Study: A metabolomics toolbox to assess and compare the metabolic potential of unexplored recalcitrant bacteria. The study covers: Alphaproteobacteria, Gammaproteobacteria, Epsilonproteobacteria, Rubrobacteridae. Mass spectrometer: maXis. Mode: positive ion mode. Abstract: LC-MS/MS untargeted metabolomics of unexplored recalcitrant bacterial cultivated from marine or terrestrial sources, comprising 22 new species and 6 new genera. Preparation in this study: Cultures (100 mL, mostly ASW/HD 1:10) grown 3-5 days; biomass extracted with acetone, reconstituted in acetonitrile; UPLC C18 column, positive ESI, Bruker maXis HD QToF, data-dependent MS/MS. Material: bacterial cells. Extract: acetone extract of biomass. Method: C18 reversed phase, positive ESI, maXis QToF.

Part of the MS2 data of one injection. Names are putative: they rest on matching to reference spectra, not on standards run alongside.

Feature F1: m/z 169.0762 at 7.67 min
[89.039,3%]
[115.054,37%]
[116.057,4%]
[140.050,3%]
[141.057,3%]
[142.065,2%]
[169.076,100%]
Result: Neutral losses: CHN (hydrogen cyanide) to 142.065. Putatively Norharman (C11H8N2, [M+H]+): c1cccc2[nH]c3cnccc3c12 A positional isomer or stereoisomer could give the same spectrum. Class: Indoles and derivatives.

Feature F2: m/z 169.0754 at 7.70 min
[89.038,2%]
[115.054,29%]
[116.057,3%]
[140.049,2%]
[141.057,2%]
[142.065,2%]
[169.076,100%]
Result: Neutral losses: CHN (hydrogen cyanide) to 142.065. [M+H]+, C11H8N2, c1ccc2c(c1)[nH]c1cnccc12, Norharman [level 2]. Class: Organoheterocyclic compounds / Indoles and derivatives.

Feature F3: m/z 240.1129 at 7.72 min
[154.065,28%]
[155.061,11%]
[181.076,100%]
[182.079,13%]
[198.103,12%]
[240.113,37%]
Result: Fragments: 198.103 C12H12N3+, 181.076 C12H9N2+, 155.061 C10H7N2+, 154.065 C11H8N+. Ion C14H14N3O+, likely [M+H]+ of C14H13N3O; structure open. Confidence 0.99.
Possible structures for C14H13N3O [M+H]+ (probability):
CC(=O)NCc1nccc2c1[nH]c1ccccc12 (in silico) 17%
N-[3-(5-cyano-1H-indol-3-yl)prop-2-enyl]acetamide, CC(=O)NCC=Cc1c[nH]c2ccc(C#N)cc12 4%
not listed 79%

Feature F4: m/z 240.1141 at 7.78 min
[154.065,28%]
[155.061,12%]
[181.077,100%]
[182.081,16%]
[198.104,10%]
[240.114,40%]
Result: Ion C14H14N3O+, likely [M+H]+ of C14H13N3O; structure open. Confidence 0.99.
Possible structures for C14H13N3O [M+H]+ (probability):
CC(=O)NCc1nccc2c1[nH]c1ccccc12 (in silico) 17%
N-[3-(5-cyano-1H-indol-3-yl)prop-2-enyl]acetamide, CC(=O)NCC=Cc1c[nH]c2ccc(C#N)cc12 4%
not listed 79%

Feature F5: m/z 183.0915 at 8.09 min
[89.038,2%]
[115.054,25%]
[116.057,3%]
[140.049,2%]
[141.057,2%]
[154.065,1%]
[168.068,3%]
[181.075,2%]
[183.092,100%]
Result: Fragments: 154.065 C11H8N+, 140.049 C10H6N+, 115.054 C9H7+, 89.038 C7H5+. [M+H]+, C12H10N2, [nH]1c2ccccc2c2ccnc(C)c12, Harman [level 2]

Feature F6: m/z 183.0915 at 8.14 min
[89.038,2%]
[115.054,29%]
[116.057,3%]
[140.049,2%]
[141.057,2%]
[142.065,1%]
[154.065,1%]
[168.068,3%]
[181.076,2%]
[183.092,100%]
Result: Fragment formulas: 154.065 C11H8N+, 140.049 C10H6N+, 115.054 C9H7+, 89.038 C7H5+. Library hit: Harman; C12H10N2; [M+H]+; Cc1nccc2c1[nH]c1ccccc12. Isomers are not excluded.

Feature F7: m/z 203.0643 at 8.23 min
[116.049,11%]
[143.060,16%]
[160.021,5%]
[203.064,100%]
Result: Fragments: 160.021 C9H6NS+, 143.060 C9H7N2+, 116.049 C8H6N+. Ion C11H11N2S+, likely [M+H]+ of C11H10N2S; structure open. Confidence 0.93.
Possible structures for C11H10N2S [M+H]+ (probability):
2-(1H-indol-6-yl)-4,5-dihydro-1,3-thiazole, c1cc2ccc(C3=NCCS3)cc2[nH]1 7%
2-(1H-indol-5-yl)-4,5-dihydro-1,3-thiazole, c1cc2cc(C3=NCCS3)ccc2[nH]1 6%
2-(1H-indol-3-yl)-4,5-dihydro-1,3-thiazole, c1ccc2c(C3=NCCS3)c[nH]c2c1 (in silico) 6%
not listed 81%

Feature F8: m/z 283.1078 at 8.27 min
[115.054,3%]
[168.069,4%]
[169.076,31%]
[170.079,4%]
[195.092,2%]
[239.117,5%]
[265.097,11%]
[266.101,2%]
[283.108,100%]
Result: Main product ions: 265.097 C16H13N2O2+, 239.117 C15H15N2O+, 169.076 C11H9N2+. Ion C16H15N2O3+, likely [M+H]+ of C16H14N2O3; structure open. Confidence 0.85.

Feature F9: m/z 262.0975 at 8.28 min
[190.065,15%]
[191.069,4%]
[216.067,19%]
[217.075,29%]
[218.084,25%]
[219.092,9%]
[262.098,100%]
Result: Assigned ions: 219.092 C15H11N2+, 217.075 C15H9N2+, 190.065 C14H8N+. Ion C16H12N3O+, likely [M+H]+ of C16H11N3O; structure open. Confidence 0.97.
Possible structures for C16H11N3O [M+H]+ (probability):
10H-indolo[3,2-b]quinoline-11-carboxamide, NC(=O)c1c2ccccc2nc2c1[nH]c1ccccc12 25%
not listed 75%

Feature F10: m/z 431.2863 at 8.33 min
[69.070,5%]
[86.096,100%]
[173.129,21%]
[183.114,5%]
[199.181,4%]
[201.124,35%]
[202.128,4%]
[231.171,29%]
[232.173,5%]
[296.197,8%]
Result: Assigned ions: 231.171 C11H23N2O3+, 201.124 C9H17N2O3+, 86.096 C5H12N+. Ion C20H39N4O6+, likely [M+H]+ of C20H38N4O6; structure open. Confidence 0.97.

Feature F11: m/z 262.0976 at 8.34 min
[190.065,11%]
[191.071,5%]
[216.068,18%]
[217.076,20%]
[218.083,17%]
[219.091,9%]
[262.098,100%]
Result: Assigned ions: 219.091 C15H11N2+, 217.076 C15H9N2+, 190.065 C14H8N+. Ion C16H12N3O+, likely [M+H]+ of C16H11N3O; structure open. Confidence 0.97.
Possible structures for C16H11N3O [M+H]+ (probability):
10H-indolo[3,2-b]quinoline-11-carboxamide, NC(=O)c1c2ccccc2nc2c1[nH]c1ccccc12 25%
not listed 75%

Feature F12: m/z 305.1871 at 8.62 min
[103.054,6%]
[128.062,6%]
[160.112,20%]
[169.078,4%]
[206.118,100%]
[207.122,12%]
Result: Assigned ions: 206.118 C12H16NO2+, 160.112 C11H14N+, 103.054 C8H7+. Ion C17H25N2O3+, likely [M+H]+ of C17H24N2O3; structure open. Confidence 1.00.
